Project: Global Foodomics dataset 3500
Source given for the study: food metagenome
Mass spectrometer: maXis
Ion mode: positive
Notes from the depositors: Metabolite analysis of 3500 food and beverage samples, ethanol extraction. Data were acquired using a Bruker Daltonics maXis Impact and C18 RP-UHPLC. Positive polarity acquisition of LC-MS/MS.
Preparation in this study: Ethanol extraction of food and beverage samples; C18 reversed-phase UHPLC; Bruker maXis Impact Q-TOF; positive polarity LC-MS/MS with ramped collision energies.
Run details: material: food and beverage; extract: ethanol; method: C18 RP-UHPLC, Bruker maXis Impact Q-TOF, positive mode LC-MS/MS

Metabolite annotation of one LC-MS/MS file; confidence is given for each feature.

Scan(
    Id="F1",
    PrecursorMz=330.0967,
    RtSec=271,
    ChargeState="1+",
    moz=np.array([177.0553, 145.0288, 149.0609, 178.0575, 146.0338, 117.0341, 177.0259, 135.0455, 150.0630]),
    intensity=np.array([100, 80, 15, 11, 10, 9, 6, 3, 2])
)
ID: Ion formula C17H16NO6+; adduct and structure open. Likely class: Cinnamic acids and derivatives.
Assigned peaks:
- 117.0341 C8H5O+
- 145.0288 C9H5O2+
- 149.0609 C9H9O2+
- 177.0553 C10H9O3+

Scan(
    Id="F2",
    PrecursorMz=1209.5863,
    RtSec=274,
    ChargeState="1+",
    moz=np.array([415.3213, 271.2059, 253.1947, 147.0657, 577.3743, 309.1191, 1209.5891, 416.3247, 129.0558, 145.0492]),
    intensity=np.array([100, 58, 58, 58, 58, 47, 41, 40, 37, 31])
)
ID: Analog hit: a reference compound | CC1OC(OC2C(CO)OC(OC3CCC4(C)C(=CCC5C4CCC4(C)C5CC5OC6(CCC(C)(COC7OC(CO)C(O)C(O)C7O)O6)C(C)C54)C3)C(OC3OC(CO)C(O)C(OC4OC(CO)C(O)C(O)C4O)C3O)C2O)C(O)C(O)C1O | [M+H]+ | delta -15.9949 | -O. Formula C57H92O27, [M+H]+. Most simply one oxygen fewer (a deoxy form), position undetermined. The scaffold is a hypothesis.
Assigned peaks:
- 129.0558 C6H9O3+
- 145.0492 C6H9O4+
- 147.0657 C6H11O4+
- 253.1947 C19H25+
- 271.2059 C19H27O+
- 309.1191 C12H21O9+
- 415.3213 C27H43O3+
- 1209.5891 precursor

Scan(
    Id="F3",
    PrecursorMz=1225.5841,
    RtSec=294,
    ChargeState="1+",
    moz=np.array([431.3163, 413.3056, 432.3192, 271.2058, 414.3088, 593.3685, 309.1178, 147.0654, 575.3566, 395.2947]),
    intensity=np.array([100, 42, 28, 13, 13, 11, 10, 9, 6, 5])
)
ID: [M+H]+ of C57H92O28; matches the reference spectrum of CC1OC(OC2C(CO)OC(OC3CCC4(C)C(=CCC5C4CCC4(C)C5CC5OC6(CCC(C)(COC7OC(CO)C(O)C(O)C7O)O6)C(C)C54)C3)C(OC3OC(CO)C(O)C(OC4OC(CO)C(O)C(O)C4O)C3O)C2O)C(O)C(O)C1O. Regioisomers cannot be ruled out by MS2. Compound class: Lipids and lipid-like molecules / Steroids and steroid derivatives.
Assigned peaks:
- 147.0654 C6H11O4+
- 271.2058 C19H27O+
- 309.1178 C12H21O9+
- 395.2947 C27H39O2+
- 413.3056 C27H41O3+
- 431.3163 C27H43O4+

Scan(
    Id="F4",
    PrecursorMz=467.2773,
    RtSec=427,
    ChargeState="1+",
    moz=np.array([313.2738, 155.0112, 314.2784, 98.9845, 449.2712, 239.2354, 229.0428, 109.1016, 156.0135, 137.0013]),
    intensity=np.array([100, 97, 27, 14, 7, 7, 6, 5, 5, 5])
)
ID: Ion formula C22H44O8P+; adduct and structure open. Likely class: Glycerophospholipids.
Assigned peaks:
- 98.9845 H4O4P+
- 109.1016 C8H13+
- 155.0112 C3H8O5P+
- 313.2738 C19H37O3+

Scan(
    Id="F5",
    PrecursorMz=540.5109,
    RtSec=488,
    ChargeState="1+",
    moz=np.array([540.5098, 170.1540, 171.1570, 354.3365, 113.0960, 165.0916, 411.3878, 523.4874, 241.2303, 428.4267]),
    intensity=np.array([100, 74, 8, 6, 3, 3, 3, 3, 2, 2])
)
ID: Ion formula probably C32H66N3O3+.
Assigned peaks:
- 113.0960 C7H13O+
- 165.0916 C10H13O2+
- 170.1540 C10H20NO+
- 354.3365 C22H44NO2+
- 540.5098 precursor

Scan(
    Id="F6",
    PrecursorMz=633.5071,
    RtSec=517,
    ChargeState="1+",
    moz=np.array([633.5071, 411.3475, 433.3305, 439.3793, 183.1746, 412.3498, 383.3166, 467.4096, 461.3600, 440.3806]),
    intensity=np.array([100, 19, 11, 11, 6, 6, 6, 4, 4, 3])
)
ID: C37H70NaO6+; most likely C37H70O6 as [M+Na]+. No structure assigned. Likely class: Glycerolipids.
Assigned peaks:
- 183.1746 C12H23O+
- 383.3166 C23H43O4+
- 433.3305 C25H46NaO4+
- 461.3600 C27H50NaO4+
- 633.5071 precursor

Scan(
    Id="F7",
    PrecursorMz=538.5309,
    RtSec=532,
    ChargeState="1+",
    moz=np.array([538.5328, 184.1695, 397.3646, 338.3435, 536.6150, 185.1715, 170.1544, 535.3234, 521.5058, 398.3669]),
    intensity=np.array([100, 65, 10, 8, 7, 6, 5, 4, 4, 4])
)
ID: C33H68N3O2+; most likely C33H67N3O2 as [M+H]+. No structure assigned. Likely class: Fatty Acyls.
Assigned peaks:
- 170.1544 C10H20NO+
- 184.1695 C11H22NO+
- 338.3435 C22H44NO+
- 521.5058 C33H65N2O2+ loss of NH3
- 538.5328 precursor
Candidates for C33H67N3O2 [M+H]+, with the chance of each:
- CCCCCCCCCCCCCCCCCC(=O)NCCCCNCCCNC(=O)CCCCCCC (in silico), p=0.18
- something else, p=0.82

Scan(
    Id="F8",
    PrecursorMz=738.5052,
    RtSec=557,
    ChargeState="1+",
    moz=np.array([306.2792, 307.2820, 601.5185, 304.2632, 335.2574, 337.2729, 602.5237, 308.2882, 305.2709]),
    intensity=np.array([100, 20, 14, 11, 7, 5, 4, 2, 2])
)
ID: [M+Na]+ of PE 34:2, C39H74NO8P. This ion alone may not settle the call.
Assigned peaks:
- 601.5185 C37H70NaO4+
